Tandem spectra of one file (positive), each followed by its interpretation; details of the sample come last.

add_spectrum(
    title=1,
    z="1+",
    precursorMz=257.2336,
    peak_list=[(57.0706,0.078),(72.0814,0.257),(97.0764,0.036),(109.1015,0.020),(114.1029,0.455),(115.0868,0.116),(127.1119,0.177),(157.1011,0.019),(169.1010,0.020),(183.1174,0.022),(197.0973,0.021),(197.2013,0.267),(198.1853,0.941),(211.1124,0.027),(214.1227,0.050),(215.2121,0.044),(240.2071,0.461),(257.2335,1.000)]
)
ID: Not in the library, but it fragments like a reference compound (CCCCCCCCC(=O)NCCCCN=C(N)N) offset by -14.0157 = -CH2. That gives C13H28N4O ([M+H]+). Probably one CH2 fewer (demethylated form or lower homolog); the site is not known. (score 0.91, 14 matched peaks). tR 267 s.
Peak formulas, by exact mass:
57.0706 C4H9+
72.0814 C4H10N+ loss of C9H19N3O
97.0764 C5H9N2+ loss of C8H20N2O
109.1015 C8H13+ loss of C5H16N4O
114.1029 C5H12N3+ loss of C8H17NO
115.0868 C5H11N2O+ loss of C8H18N2
127.1119 C8H15O+ loss of C5H14N4
197.2013 C12H25N2+ loss of CH4N2O
198.1853 C12H24NO+ loss of CH5N3
215.2121 C12H27N2O+ loss of CH2N2
240.2071 C13H26N3O+ loss of NH3
257.2335 precursor

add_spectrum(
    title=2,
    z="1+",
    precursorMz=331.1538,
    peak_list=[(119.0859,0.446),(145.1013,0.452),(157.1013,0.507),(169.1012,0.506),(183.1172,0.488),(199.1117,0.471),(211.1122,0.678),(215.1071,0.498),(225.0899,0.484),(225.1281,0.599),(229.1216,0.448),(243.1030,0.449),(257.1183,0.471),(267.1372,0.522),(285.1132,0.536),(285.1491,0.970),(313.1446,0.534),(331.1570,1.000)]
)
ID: Ion formula C19H23O5+; adduct and structure open. (p = 1.00). tR 275 s.
Peak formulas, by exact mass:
119.0859 C9H11+
145.1013 C11H13+ loss of C8H10O5
157.1013 C12H13+ loss of C7H10O5
169.1012 C13H13+ loss of C6H10O5
183.1172 C14H15+ loss of C5H8O5
199.1117 C14H15O+ loss of C5H8O4
211.1122 C15H15O+ loss of C4H8O4
215.1071 C14H15O2+ loss of C5H8O3
225.1281 C16H17O+ loss of C3H6O4
243.1030 C15H15O3+ loss of C4H8O2
257.1183 C16H17O3+ loss of C3H6O2
285.1132 C17H17O4+ loss of C2H6O
285.1491 C18H21O3+ loss of CH2O2
313.1446 C19H21O4+ loss of H2O
331.1570 precursor

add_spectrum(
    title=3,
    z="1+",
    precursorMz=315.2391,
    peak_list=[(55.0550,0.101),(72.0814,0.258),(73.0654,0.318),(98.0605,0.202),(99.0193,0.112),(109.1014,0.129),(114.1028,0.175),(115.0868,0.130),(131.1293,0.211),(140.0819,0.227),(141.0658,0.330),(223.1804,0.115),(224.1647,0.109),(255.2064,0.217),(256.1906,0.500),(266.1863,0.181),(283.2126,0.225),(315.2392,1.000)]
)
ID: Best ion formula, uncertain: C15H31N4O3+. (p = 0.67). tR 271 s.
Peak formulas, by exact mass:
55.0550 C4H7+
72.0814 C4H10N+
73.0654 C4H9O+
98.0605 C5H8NO+
99.0193 C3H3N2O2+
109.1014 C8H13+
114.1028 C5H12N3+
115.0868 C5H11N2O+
131.1293 C5H15N4+ loss of C10H16O3
140.0819 C6H10N3O+ loss of C9H21NO2
141.0658 C6H9N2O2+ loss of C9H22N2O
223.1804 C13H23N2O+ loss of C2H8N2O2
224.1647 C13H22NO2+ loss of C2H9N3O
255.2064 C14H27N2O2+ loss of CH4N2O
256.1906 C14H26NO3+ loss of CH5N3
266.1863 C14H24N3O2+ loss of CH7NO
283.2126 C14H27N4O2+ loss of CH4O
315.2392 precursor

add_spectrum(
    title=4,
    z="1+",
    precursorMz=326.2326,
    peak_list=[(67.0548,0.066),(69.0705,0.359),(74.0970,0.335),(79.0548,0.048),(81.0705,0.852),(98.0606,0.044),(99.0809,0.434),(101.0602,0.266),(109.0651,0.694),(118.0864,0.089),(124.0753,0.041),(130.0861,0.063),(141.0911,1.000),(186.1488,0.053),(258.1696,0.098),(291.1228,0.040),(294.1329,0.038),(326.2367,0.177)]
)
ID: Ion formula C18H32NO4+; adduct and structure open. (p = 0.99). tR 270 s.
Peak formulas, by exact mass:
67.0548 C5H7+
69.0705 C5H9+
74.0970 C4H12N+
79.0548 C6H7+
81.0705 C6H9+
98.0606 C5H8NO+
99.0809 C6H11O+
101.0602 C5H9O2+
109.0651 C7H9O+
118.0864 C5H12NO2+
124.0753 C7H10NO+
130.0861 C6H12NO2+ loss of C12H20O2
141.0911 C8H13O2+ loss of C10H19NO2
186.1488 C10H20NO2+ loss of C8H12O2
326.2367 precursor

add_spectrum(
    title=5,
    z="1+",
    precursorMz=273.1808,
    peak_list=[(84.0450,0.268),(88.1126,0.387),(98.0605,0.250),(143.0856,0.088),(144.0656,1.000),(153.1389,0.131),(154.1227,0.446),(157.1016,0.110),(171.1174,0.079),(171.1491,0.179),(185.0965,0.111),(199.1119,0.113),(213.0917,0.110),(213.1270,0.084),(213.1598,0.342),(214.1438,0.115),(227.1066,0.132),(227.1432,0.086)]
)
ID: Likely formula C13H24N2O4 ([M+H]+, ion C13H25N2O4+). Likely class: Carboxylic acids and derivatives. (p = 0.93). tR 270 s.
Peak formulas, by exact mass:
84.0450 C4H6NO+ loss of C9H19NO3
88.1126 C5H14N+ loss of C8H11NO4
98.0605 C5H8NO+ loss of C8H17NO3
143.0856 C11H11+ loss of C2H14N2O4
144.0656 C6H10NO3+ loss of C7H15NO
153.1389 C9H17N2+ loss of C4H8O4
154.1227 C9H16NO+ loss of C4H9NO3
157.1016 C12H13+ loss of CH12N2O4
171.1491 C9H19N2O+ loss of C4H6O3
213.1598 C11H21N2O2+ loss of C2H4O2
214.1438 C11H20NO3+ loss of C2H5NO

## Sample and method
Source given for the study: environmental samples
Instrument: Q Exactive HF
Preparation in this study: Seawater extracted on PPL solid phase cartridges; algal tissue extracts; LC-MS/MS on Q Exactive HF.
Material: seawater dissolved organic matter
Extract: PPL solid phase extraction
Water position: Benthos
Setting: kelp forest site 1
Project: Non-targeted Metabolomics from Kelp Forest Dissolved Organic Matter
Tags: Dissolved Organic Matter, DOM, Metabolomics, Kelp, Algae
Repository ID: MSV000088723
